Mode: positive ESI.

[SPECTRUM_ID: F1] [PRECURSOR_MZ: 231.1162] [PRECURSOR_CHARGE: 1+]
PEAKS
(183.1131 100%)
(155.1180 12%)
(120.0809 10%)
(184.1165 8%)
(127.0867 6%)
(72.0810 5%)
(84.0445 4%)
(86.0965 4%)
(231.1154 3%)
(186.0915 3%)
The ion is C10H19N2O2S+. Class: Carboximidic acids and derivatives. tR 154 s.
Peaks: 72.0810 C4H10N+; 84.0445 C4H6NO+; 120.0809 C8H10N+; 127.0867 C6H11N2O+; 155.1180 C8H15N2O+; 183.1131 C9H15N2O2+; 231.1154 precursor

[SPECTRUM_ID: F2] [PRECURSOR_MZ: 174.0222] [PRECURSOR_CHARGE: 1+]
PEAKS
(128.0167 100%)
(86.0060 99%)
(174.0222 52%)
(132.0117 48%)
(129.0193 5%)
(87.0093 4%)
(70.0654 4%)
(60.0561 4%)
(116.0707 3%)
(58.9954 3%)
Ion C6H8NO3S+, likely [M+H]+ of C6H7NO3S; structure open. tR 74 s.
Peaks: 86.0060 C3H4NS+; 128.0167 C5H6NOS+; 132.0117 C4H6NO2S+; 174.0222 precursor
Structure candidates for C6H7NO3S [M+H]+, most likely first: 21% CC(=O)C1=NC(C(=O)O)CS1 (in silico); 7% 7-oxo-4-thia-1-azabicyclo[3.2.0]heptane-2-carboxylic acid, O=C(O)C1CSC2CC(=O)N21; 72% something else

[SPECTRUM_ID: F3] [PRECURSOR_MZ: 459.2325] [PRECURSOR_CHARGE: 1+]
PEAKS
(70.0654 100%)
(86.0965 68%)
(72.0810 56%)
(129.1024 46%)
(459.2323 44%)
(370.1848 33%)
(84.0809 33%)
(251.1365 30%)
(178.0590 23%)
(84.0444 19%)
Ion C20H32N6NaO5+, likely [M+Na]+ of C20H32N6O5; structure open. Class: Polypeptides. This ion alone may not settle the call. tR 49 s.
Peaks: 70.0654 C4H8N+; 72.0810 C4H10N+; 84.0444 C4H6NO+; 84.0809 C5H10N+; 86.0965 C5H12N+; 129.1024 C6H13N2O+; 178.0590 C6H9N3NaO2+; 370.1848 C17H25N5NaO3+; 459.2323 precursor

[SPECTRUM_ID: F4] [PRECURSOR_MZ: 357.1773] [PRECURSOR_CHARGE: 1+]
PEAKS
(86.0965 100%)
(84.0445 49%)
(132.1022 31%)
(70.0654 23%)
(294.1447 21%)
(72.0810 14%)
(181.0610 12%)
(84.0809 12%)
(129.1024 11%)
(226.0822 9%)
Ion C15H25N4O6+, likely [M+H]+ of C15H24N4O6; structure open. tR 132 s.
Peaks: 70.0654 C4H8N+; 72.0810 C4H10N+; 84.0445 C4H6NO+; 84.0809 C5H10N+; 86.0965 C5H12N+; 129.1024 C6H13N2O+; 132.1022 C6H14NO2+; 181.0610 C8H9N2O3+; 226.0822 C9H12N3O4+; 294.1447 C14H20N3O4+

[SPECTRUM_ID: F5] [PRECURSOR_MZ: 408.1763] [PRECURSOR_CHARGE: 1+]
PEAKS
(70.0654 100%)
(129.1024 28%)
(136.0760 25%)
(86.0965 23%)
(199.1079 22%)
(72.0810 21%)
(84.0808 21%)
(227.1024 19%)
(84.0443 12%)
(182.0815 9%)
Ion C19H26N3O7+, likely [M+H]+ of C19H25N3O7; structure open. tR 53 s.
Peaks: 70.0654 C4H8N+; 72.0810 C4H10N+; 84.0443 C4H6NO+; 84.0808 C5H10N+; 86.0965 C5H12N+; 129.1024 C6H13N2O+; 136.0760 C8H10NO+; 182.0815 C9H12NO3+; 199.1079 C9H15N2O3+; 227.1024 C10H15N2O4+
Structure candidates for C19H25N3O7 [M+H]+, most likely first: 13% Glu-Tyr-Pro, NC(CCC(=O)O)C(=O)NC(Cc1ccc(O)cc1)C(=O)N1CCCC1C(=O)O; 4% Pro-Glu-Tyr, O=C(O)CCC(NC(=O)C1CCCN1)C(=O)NC(Cc1ccc(O)cc1)C(=O)O; 83% something else

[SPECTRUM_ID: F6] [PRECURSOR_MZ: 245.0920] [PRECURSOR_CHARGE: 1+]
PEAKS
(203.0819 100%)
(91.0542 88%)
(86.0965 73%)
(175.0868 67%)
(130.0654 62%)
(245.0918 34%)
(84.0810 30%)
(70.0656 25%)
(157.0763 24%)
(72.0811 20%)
The ion is C13H13N2O3+. tR 74 s.
Peaks: 70.0656 C4H8N+; 91.0542 C7H7+; 130.0654 C9H8N+; 157.0763 C10H9N2+; 175.0868 C10H11N2O+; 203.0819 C11H11N2O2+; 245.0918 precursor

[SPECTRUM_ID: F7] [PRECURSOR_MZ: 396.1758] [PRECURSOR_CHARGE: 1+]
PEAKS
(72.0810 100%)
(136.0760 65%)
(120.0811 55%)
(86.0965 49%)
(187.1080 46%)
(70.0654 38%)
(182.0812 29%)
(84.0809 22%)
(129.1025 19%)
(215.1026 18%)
Ion C18H26N3O7+, likely [M+H]+ of C18H25N3O7; structure open. Class: Polypeptides. tR 82 s.
Peaks: 70.0654 C4H8N+; 72.0810 C4H10N+; 84.0809 C5H10N+; 86.0965 C5H12N+; 120.0811 C8H10N+; 129.1025 C6H13N2O+; 136.0760 C8H10NO+; 182.0812 C9H12NO3+; 187.1080 C8H15N2O3+; 215.1026 C9H15N2O4+
Structure candidates for C18H25N3O7 [M+H]+, most likely first: 49% Val-Asp-Tyr, CC(C)C(N)C(=O)NC(CC(=O)O)C(=O)NC(Cc1ccc(O)cc1)C(=O)O; 51% something else

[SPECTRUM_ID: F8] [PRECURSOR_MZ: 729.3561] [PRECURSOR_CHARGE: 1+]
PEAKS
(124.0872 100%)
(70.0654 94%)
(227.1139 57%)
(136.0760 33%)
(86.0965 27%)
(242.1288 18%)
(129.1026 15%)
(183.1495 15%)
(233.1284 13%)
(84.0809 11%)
Ion C34H49N8O10+, likely [M+H]+ of C34H48N8O10; structure open. Class: Polypeptides. tR 118 s.
Peaks: 70.0654 C4H8N+; 84.0809 C5H10N+; 86.0965 C5H12N+; 124.0872 C6H10N3+; 129.1026 C6H13N2O+; 136.0760 C8H10NO+; 183.1495 C10H19N2O+; 233.1284 C13H17N2O2+; 242.1288 C14H16N3O+

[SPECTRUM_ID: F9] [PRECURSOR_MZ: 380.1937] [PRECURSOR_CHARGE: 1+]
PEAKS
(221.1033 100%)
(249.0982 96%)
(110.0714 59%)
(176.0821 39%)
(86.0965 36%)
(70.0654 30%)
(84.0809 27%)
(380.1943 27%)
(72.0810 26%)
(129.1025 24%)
Level 3: related to the [M+H]+ ion of Pglu-his-pro, O=C1CCC(C(=O)NC(Cc2cnc[nH]2)C(=O)N2CCCC2C(=O)O)N1, with +CH4 (+16.0313 Da). So [M+H]+ of C17H25N5O5. The link is tentative. tR 117 s.
Peaks: 70.0654 C4H8N+; 72.0810 C4H10N+; 84.0809 C5H10N+; 86.0965 C5H12N+; 110.0714 C5H8N3+; 176.0821 C9H10N3O+; 221.1033 C10H13N4O2+; 249.0982 C11H13N4O3+; 380.1943 precursor

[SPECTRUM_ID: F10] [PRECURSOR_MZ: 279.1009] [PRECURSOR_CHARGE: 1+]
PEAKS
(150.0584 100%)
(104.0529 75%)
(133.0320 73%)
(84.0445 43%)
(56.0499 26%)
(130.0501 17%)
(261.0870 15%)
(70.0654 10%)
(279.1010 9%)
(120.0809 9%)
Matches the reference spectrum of gamma-Glutamylmethionine. Formula C10H18N2O5S, ion [M+H]+, structure CSCCC(NC(=O)CCC(N)C(=O)O)C(=O)O. tR 30 s.
Peaks: 56.0499 C3H6N+; 84.0445 C4H6NO+; 104.0529 C4H10NS+; 130.0501 C5H8NO3+; 133.0320 C5H9O2S+; 150.0584 C5H12NO2S+; 279.1010 precursor

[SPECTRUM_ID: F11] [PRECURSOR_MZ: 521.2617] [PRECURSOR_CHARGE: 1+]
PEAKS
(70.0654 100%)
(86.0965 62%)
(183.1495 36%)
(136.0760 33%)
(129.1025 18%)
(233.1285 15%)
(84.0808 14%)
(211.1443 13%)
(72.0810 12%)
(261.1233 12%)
Ion C25H37N4O8+, likely [M+H]+ of C25H36N4O8; structure open. Class: Polypeptides. tR 140 s.
Peaks: 70.0654 C4H8N+; 72.0810 C4H10N+; 84.0808 C5H10N+; 86.0965 C5H12N+; 129.1025 C6H13N2O+; 136.0760 C8H10NO+; 183.1495 C10H19N2O+; 211.1443 C11H19N2O2+; 233.1285 C13H17N2O2+; 261.1233 C14H17N2O3+
Structure candidates for C25H36N4O8 [M+H]+, most likely first: 15% CCC(C)C(NC(=O)C1CCCN1C(=O)C(N)Cc1ccc(O)cc1)C(=O)NC(CCC(=O)O)C(=O)O (in silico); 5% CC(C)CC(NC(=O)C1CCCN1C(=O)C(N)Cc1ccc(O)cc1)C(=O)NC(CCC(=O)O)C(=O)O (in silico); 80% something else

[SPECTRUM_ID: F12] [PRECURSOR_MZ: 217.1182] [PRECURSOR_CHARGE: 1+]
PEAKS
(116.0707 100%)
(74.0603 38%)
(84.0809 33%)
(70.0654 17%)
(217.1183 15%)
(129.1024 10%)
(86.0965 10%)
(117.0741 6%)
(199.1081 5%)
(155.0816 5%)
C9H16N2O4, seen as [M+H]+. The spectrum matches H-thr-pro-oh, CC(O)C(N)C(=O)N1CCCC1C(=O)O (MSI level 2). No standard was run, so an isomer is possible. tR 20 s.
Peaks: 70.0654 C4H8N+ pyrrolinium (proline/pyrrolidine immonium); 74.0603 C3H8NO+; 84.0809 C5H10N+; 86.0965 C5H12N+; 116.0707 C5H10NO2+; 129.1024 C6H13N2O+; 155.0816 C7H11N2O2+; 199.1081 C9H15N2O3+; 217.1183 precursor

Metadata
Source: Bifidobacterium adolescentis
Instrument: Q Exactive
Preparation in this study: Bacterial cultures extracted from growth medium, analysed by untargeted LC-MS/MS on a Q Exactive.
Treatment: bile acids added
Material: bacterial culture
Time: 72 h
Strain: G000010425 | Bifidobacterium adolescentis L2-32
Title: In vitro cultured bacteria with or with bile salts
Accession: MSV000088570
